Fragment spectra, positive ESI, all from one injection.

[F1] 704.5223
(57.0705;48) (C4H9+);
(67.0549;24) (C5H7+);
(69.0706;35) (C5H9+);
(71.0860;31) (C5H11+);
(81.0703;42) (C6H9+);
(83.0859;39) (C6H11+);
(95.0860;44) (C7H11+);
(97.1014;22) (C7H13+);
(109.1016;27) (C8H13+);
(563.5031;100) (C36H67O4+)
What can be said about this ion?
phosphatidylethanolamine; PE 33:1; C38H74NO8P; [M+H]+. Retention 333 s.

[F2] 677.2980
(83.0498;2) (C5H7O+);
(181.0260;3);
(223.1698;2);
(322.7962;2);
(361.1548;2);
(409.1749;45);
(471.1298;5) (C12H26F2N4O11P+);
(536.4740;2);
(621.2354;17) (C19H41F3N4O13P+ (loss of C4H8));
(677.2974;100) (C23H49F3N4O13P+ precursor)
Identity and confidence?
Formula only (level 4): ion C23H49F3N4O13P+; adduct uncertain. Retention 335 s.

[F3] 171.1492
(55.0548;10) (C4H7+);
(72.0450;96) (C3H6NO+ (loss of C6H13N));
(83.0861;25) (C6H11+ (loss of C3H8N2O));
(89.0714;100) (C3H9N2O+ (loss of C6H10));
(100.1121;3);
(171.1491;95) (C9H19N2O+ precursor)
What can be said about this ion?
C9H19N2O+; most likely C9H18N2O as [M+H]+. No structure assigned. (p = 0.90). Retention 336 s.
Chance of each structure for C9H18N2O [M+H]+: 3-Cyclohexyl-1,1-dimethylurea, CN(C)C(=O)NC1CCCCC1, p=28%; not listed, p=72%

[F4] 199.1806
(72.0450;5) (C3H6NO+);
(74.0970;100) (C4H12N+);
(83.0862;6) (C6H11+);
(100.0762;30) (C5H10NO+ (loss of C6H13N));
(199.1806;24) (C11H23N2O+ precursor)
Annotation?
C11H23N2O+; most likely C11H22N2O as [M+H]+. No structure assigned. Likely class: Organic carbonic acids and derivatives. (p = 0.96). Retention 338 s.
Chance of each structure for C11H22N2O [M+H]+: 3-cyclohexyl-1,1-diethylurea, CCN(CC)C(=O)NC1CCCCC1, p=20%; not listed, p=80%

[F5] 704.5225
(55.0551;20) (C4H7+);
(57.0707;43) (C4H9+);
(67.0548;25) (C5H7+);
(69.0705;33) (C5H9+);
(71.0863;41) (C5H11+);
(81.0704;44) (C6H9+);
(83.0861;34) (C6H11+);
(95.0859;52) (C7H11+);
(109.1016;23) (C8H13+);
(563.5026;100)
What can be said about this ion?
PE 33:1, C38H74NO8P, [M+H]+; phosphatidylethanolamine by its class-specific fragments. Retention 339 s.

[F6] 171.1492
(55.0549;11) (C4H7+);
(72.0450;87) (C3H6NO+ (loss of C6H13N));
(83.0860;27) (C6H11+ (loss of C3H8N2O));
(89.0714;100) (C3H9N2O+ (loss of C6H10));
(100.1122;3);
(171.1490;92) (C9H19N2O+ precursor)
What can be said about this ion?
C9H19N2O+; most likely C9H18N2O as [M+H]+. No structure assigned. (p = 0.91). Retention 342 s.
Chance of each structure for C9H18N2O [M+H]+: 3-Cyclohexyl-1,1-dimethylurea, CN(C)C(=O)NC1CCCCC1, p=28%; not listed, p=72%

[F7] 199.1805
(72.0450;6) (C3H6NO+);
(74.0970;100) (C4H12N+);
(83.0862;8) (C6H11+);
(100.0760;30) (C5H10NO+ (loss of C6H13N));
(199.1806;25) (C11H23N2O+ precursor)
Which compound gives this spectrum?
C11H23N2O+; most likely C11H22N2O as [M+H]+. No structure assigned. Likely class: Organic carbonic acids and derivatives. (p = 0.96). Retention 343 s.
Chance of each structure for C11H22N2O [M+H]+: 3-cyclohexyl-1,1-diethylurea, CCN(CC)C(=O)NC1CCCCC1, p=20%; not listed, p=80%

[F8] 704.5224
(57.0706;47) (C4H9+);
(67.0548;29) (C5H7+);
(69.0705;35) (C5H9+);
(71.0861;34) (C5H11+);
(81.0705;39) (C6H9+);
(83.0861;36) (C6H11+);
(85.1017;24) (C6H13+);
(95.0859;53) (C7H11+);
(109.1014;21) (C8H13+);
(563.5034;100) (C36H67O4+)
Identity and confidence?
Level 3: PE 33:1 | C38H74NO8P | [M+H]+. Retention 344 s.

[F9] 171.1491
(55.0549;9) (C4H7+);
(72.0449;89) (C3H6NO+ (loss of C6H13N));
(83.0860;28) (C6H11+ (loss of C3H8N2O));
(89.0714;100) (C3H9N2O+ (loss of C6H10));
(100.1125;2);
(171.1491;97) (C9H19N2O+ precursor)
What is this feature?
C9H19N2O+; most likely C9H18N2O as [M+H]+. No structure assigned. (p = 0.91). Retention 347 s.
Chance of each structure for C9H18N2O [M+H]+: 3-Cyclohexyl-1,1-dimethylurea, CN(C)C(=O)NC1CCCCC1, p=28%; not listed, p=72%

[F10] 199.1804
(55.0549;4);
(69.0705;19) (C5H9+);
(72.0449;6) (C3H6NO+);
(74.0970;100) (C4H12N+);
(83.0860;7) (C6H11+);
(100.0761;28) (C5H10NO+ (loss of C6H13N));
(111.1170;7) (C8H15+ (loss of C3H8N2O));
(117.1026;2);
(199.1807;23) (C11H23N2O+ precursor)
Identity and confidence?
C11H23N2O+; most likely C11H22N2O as [M+H]+. No structure assigned. Likely class: Organic carbonic acids and derivatives. (p = 0.96). Retention 348 s.
Chance of each structure for C11H22N2O [M+H]+: 3-cyclohexyl-1,1-diethylurea, CCN(CC)C(=O)NC1CCCCC1, p=20%; not listed, p=80%

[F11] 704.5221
(57.0705;36) (C4H9+);
(67.0548;22) (C5H7+);
(69.0704;28) (C5H9+);
(71.0861;31) (C5H11+);
(81.0704;31) (C6H9+);
(83.0860;29) (C6H11+);
(85.1017;15) (C6H13+);
(95.0859;43) (C7H11+);
(109.1014;19) (C8H13+);
(563.5026;100)
Identity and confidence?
Level 3: PE 33:1 | C38H74NO8P | [M+H]+. Retention 349 s.

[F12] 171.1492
(55.0549;10) (C4H7+);
(72.0450;84) (C3H6NO+ (loss of C6H13N));
(83.0861;26) (C6H11+ (loss of C3H8N2O));
(89.0714;100) (C3H9N2O+ (loss of C6H10));
(100.1121;4) (C6H14N+ (loss of C3H5NO));
(171.1491;93) (C9H19N2O+ precursor)
Which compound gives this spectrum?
C9H19N2O+; most likely C9H18N2O as [M+H]+. No structure assigned. (p = 0.91). Retention 352 s.
Chance of each structure for C9H18N2O [M+H]+: 3-Cyclohexyl-1,1-dimethylurea, CN(C)C(=O)NC1CCCCC1, p=28%; not listed, p=72%

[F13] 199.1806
(55.0548;2);
(69.0701;3);
(72.0448;7) (C3H6NO+);
(74.0970;100) (C4H12N+);
(83.0857;6) (C6H11+);
(100.0760;33) (C5H10NO+ (loss of C6H13N));
(117.1024;3);
(199.1805;25) (C11H23N2O+ precursor)
What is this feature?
C11H23N2O+; most likely C11H22N2O as [M+H]+. No structure assigned. Likely class: Organic carbonic acids and derivatives. (p = 0.96). Retention 354 s.
Chance of each structure for C11H22N2O [M+H]+: 3-cyclohexyl-1,1-diethylurea, CCN(CC)C(=O)NC1CCCCC1, p=20%; not listed, p=80%

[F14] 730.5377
(55.0550;27) (C4H7+);
(67.0548;29) (C5H7+);
(69.0705;46) (C5H9+);
(81.0704;53) (C6H9+);
(83.0860;50) (C6H11+);
(95.0861;53) (C7H11+);
(97.1015;28) (C7H13+);
(109.1011;23) (C8H13+);
(219.2530;20);
(589.5181;100)
What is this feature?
Level 3: PE 35:2 | C40H76NO8P | [M+H]+. Retention 358 s.

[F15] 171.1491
(55.0548;8) (C4H7+);
(68.8983;2);
(72.0450;83) (C3H6NO+ (loss of C6H13N));
(83.0860;25) (C6H11+ (loss of C3H8N2O));
(89.0714;100) (C3H9N2O+ (loss of C6H10));
(100.1125;6) (C6H14N+ (loss of C3H5NO));
(171.1492;83) (C9H19N2O+ precursor)
Best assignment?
C9H19N2O+; most likely C9H18N2O as [M+H]+. No structure assigned. (p = 0.90). Retention 358 s.
Chance of each structure for C9H18N2O [M+H]+: 3-Cyclohexyl-1,1-dimethylurea, CN(C)C(=O)NC1CCCCC1, p=28%; not listed, p=72%

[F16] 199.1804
(55.0549;3);
(69.0703;3);
(72.0448;5) (C3H6NO+);
(74.0970;100) (C4H12N+);
(83.0858;6) (C6H11+);
(100.0761;27) (C5H10NO+ (loss of C6H13N));
(117.1022;3);
(199.1806;23) (C11H23N2O+ precursor)
Annotation?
C11H23N2O+; most likely C11H22N2O as [M+H]+. No structure assigned. Likely class: Organic carbonic acids and derivatives. (p = 0.96). Retention 359 s.
Chance of each structure for C11H22N2O [M+H]+: 3-cyclohexyl-1,1-diethylurea, CCN(CC)C(=O)NC1CCCCC1, p=20%; not listed, p=80%

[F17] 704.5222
(57.0706;38) (C4H9+);
(67.0549;22) (C5H7+);
(69.0705;31) (C5H9+);
(71.0861;32) (C5H11+);
(81.0704;31) (C6H9+);
(83.0861;31) (C6H11+);
(85.1016;21) (C6H13+);
(95.0859;44) (C7H11+);
(109.1015;21) (C8H13+);
(563.5037;100) (C36H67O4+)
Best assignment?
phosphatidylethanolamine; PE 33:1; C38H74NO8P; [M+H]+. Sum composition; the individual chains are not resolved. Retention 360 s.

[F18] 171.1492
(55.0549;12) (C4H7+);
(72.0450;92) (C3H6NO+ (loss of C6H13N));
(83.0862;24) (C6H11+ (loss of C3H8N2O));
(89.0714;100) (C3H9N2O+ (loss of C6H10));
(100.1123;10) (C6H14N+ (loss of C3H5NO));
(171.1492;88) (C9H19N2O+ precursor)
Best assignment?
C9H19N2O+; most likely C9H18N2O as [M+H]+. No structure assigned. (p = 0.90). Retention 364 s.
Chance of each structure for C9H18N2O [M+H]+: 3-Cyclohexyl-1,1-dimethylurea, CN(C)C(=O)NC1CCCCC1, p=28%; not listed, p=72%

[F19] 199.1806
(55.0547;3);
(72.0449;5) (C3H6NO+);
(74.0970;100) (C4H12N+);
(83.0861;6) (C6H11+);
(100.0761;31) (C5H10NO+ (loss of C6H13N));
(115.8542;2);
(117.1021;3);
(118.0770;2);
(127.0208;2);
(199.1805;27) (C11H23N2O+ precursor)
Which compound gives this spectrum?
C11H23N2O+; most likely C11H22N2O as [M+H]+. No structure assigned. Likely class: Organic carbonic acids and derivatives. (p = 0.96). Retention 364 s.
Chance of each structure for C11H22N2O [M+H]+: 3-cyclohexyl-1,1-diethylurea, CCN(CC)C(=O)NC1CCCCC1, p=20%; not listed, p=80%

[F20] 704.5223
(57.0706;40) (C4H9+);
(67.0548;23) (C5H7+);
(69.0705;29) (C5H9+);
(71.0862;28) (C5H11+);
(81.0705;37) (C6H9+);
(83.0861;29) (C6H11+);
(95.0860;46) (C7H11+);
(97.1017;19) (C7H13+);
(109.1014;19) (C8H13+);
(563.5029;100) (C36H67O4+)
Identity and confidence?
phosphatidylethanolamine; PE 33:1; C38H74NO8P; [M+H]+. Only the total of carbons and double bonds is known. Retention 365 s.

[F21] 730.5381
(55.0550;27) (C4H7+);
(67.0549;25) (C5H7+);
(69.0705;49) (C5H9+);
(81.0705;44) (C6H9+);
(83.0860;32) (C6H11+);
(95.0859;45) (C7H11+);
(97.1015;21) (C7H13+);
(121.1012;21) (C9H13+);
(135.1170;21) (C10H15+);
(589.5182;100)
Identity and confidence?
Fragments are those of a phosphatidylethanolamine. Mass fits PE 35:2, C40H76NO8P, as [M+H]+. Retention 368 s.

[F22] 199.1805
(61.0187;3);
(72.0449;7) (C3H6NO+);
(74.0970;100) (C4H12N+);
(78.9212;3);
(83.0858;4) (C6H11+);
(100.0761;33) (C5H10NO+ (loss of C6H13N));
(117.1023;3);
(199.1804;23) (C11H23N2O+ precursor)
Which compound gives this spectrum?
C11H23N2O+; most likely C11H22N2O as [M+H]+. No structure assigned. Likely class: Organic carbonic acids and derivatives. (p = 0.96). Retention 370 s.
Chance of each structure for C11H22N2O [M+H]+: 3-cyclohexyl-1,1-diethylurea, CCN(CC)C(=O)NC1CCCCC1, p=20%; not listed, p=80%

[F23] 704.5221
(57.0706;40) (C4H9+);
(67.0548;27) (C5H7+);
(69.0705;34) (C5H9+);
(71.0862;36) (C5H11+);
(81.0704;37) (C6H9+);
(83.0861;31) (C6H11+);
(85.1017;19) (C6H13+);
(95.0859;46) (C7H11+);
(109.1013;25) (C8H13+);
(563.5032;100) (C36H67O4+)
What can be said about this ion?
PE 33:1, C38H74NO8P, [M+H]+; phosphatidylethanolamine by its class-specific fragments. Retention 370 s.

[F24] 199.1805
(72.0448;6) (C3H6NO+);
(74.0970;100) (C4H12N+);
(83.0860;7) (C6H11+);
(100.0760;33) (C5H10NO+ (loss of C6H13N));
(109.0477;3);
(199.1802;27) (C11H23N2O+ precursor)
What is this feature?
C11H23N2O+; most likely C11H22N2O as [M+H]+. No structure assigned. Likely class: Organic carbonic acids and derivatives. (p = 0.96). Retention 375 s.
Chance of each structure for C11H22N2O [M+H]+: 3-cyclohexyl-1,1-diethylurea, CCN(CC)C(=O)NC1CCCCC1, p=20%; not listed, p=80%

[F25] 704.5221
(57.0706;36) (C4H9+);
(67.0549;25) (C5H7+);
(69.0704;34) (C5H9+);
(71.0860;36) (C5H11+);
(81.0705;31) (C6H9+);
(83.0861;31) (C6H11+);
(85.1014;22) (C6H13+);
(95.0859;43) (C7H11+);
(109.1015;26) (C8H13+);
(563.5027;100) (C36H67O4+)
Identity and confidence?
PE 33:1, C38H74NO8P, [M+H]+; phosphatidylethanolamine by its class-specific fragments. Retention 376 s.

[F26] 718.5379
(57.0706;34) (C4H9+);
(67.0549;22) (C5H7+);
(69.0704;19) (C5H9+);
(71.0860;27) (C5H11+);
(81.0703;28) (C6H9+);
(83.0859;28) (C6H11+);
(85.1017;19) (C6H13+);
(95.0860;36) (C7H11+);
(109.1016;18) (C8H13+);
(577.5168;100)
What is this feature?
phosphatidylethanolamine; PE 34:1; C39H76NO8P; [M+H]+. Sum composition; the individual chains are not resolved. Retention 378 s.

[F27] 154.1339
(57.0454;66) (C2H5N2+ (loss of C6H11N));
(57.0706;21) (C4H9+ (loss of C4H7N3));
(71.0611;5) (C3H7N2+ (loss of C5H9N));
(81.0450;11) (C4H5N2+ (loss of C4H11N));
(98.0717;100) (C4H8N3+ (loss of C4H8));
(98.0967;7) (C6H12N+ (loss of C2H4N2));
(112.0869;11) (C5H10N3+ (loss of C3H6));
(113.9637;7);
(154.1337;4) (C8H16N3+ precursor)
Best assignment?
C8H16N3+; most likely C8H15N3 as [M+H]+. No structure assigned. (p = 0.95). Retention 378 s.

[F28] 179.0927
(56.0138;11) (C2H2NO+);
(59.9139;5);
(68.0502;10) (C4H6N+);
(95.0610;25) (C5H7N2+ (loss of C3H4N2O));
(120.0550;7) (C6H6N3+ (loss of C2H5NO));
(137.0821;100) (C6H9N4+ (loss of C2H2O));
(179.0925;14) (C8H11N4O+ precursor)
Identity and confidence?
C8H11N4O+; most likely C8H10N4O as [M+H]+. No structure assigned. (p = 0.90). Retention 378 s.

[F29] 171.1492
(55.0549;9) (C4H7+);
(72.0450;84) (C3H6NO+ (loss of C6H13N));
(83.0861;19) (C6H11+ (loss of C3H8N2O));
(89.0714;100) (C3H9N2O+ (loss of C6H10));
(100.1123;11) (C6H14N+ (loss of C3H5NO));
(171.1491;78) (C9H19N2O+ precursor)
Best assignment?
C9H19N2O+; most likely C9H18N2O as [M+H]+. No structure assigned. (p = 0.90). Retention 380 s.
Chance of each structure for C9H18N2O [M+H]+: 3-Cyclohexyl-1,1-dimethylurea, CN(C)C(=O)NC1CCCCC1, p=28%; not listed, p=72%

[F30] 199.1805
(53.9444;2);
(72.0449;6) (C3H6NO+);
(74.0970;100) (C4H12N+);
(83.0861;5) (C6H11+);
(100.0760;31) (C5H10NO+ (loss of C6H13N));
(110.0617;3);
(199.1803;21) (C11H23N2O+ precursor)
What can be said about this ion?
C11H23N2O+; most likely C11H22N2O as [M+H]+. No structure assigned. Likely class: Organic carbonic acids and derivatives. (p = 0.96). Retention 381 s.
Chance of each structure for C11H22N2O [M+H]+: 3-cyclohexyl-1,1-diethylurea, CCN(CC)C(=O)NC1CCCCC1, p=20%; not listed, p=80%

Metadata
Species: Escherichia coli
Acquired on: Q Exactive HF
Extract: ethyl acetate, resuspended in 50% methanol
Treatment: no protein control
Strain: BW25113
Material: cell extract
Genotype: wild type
Project: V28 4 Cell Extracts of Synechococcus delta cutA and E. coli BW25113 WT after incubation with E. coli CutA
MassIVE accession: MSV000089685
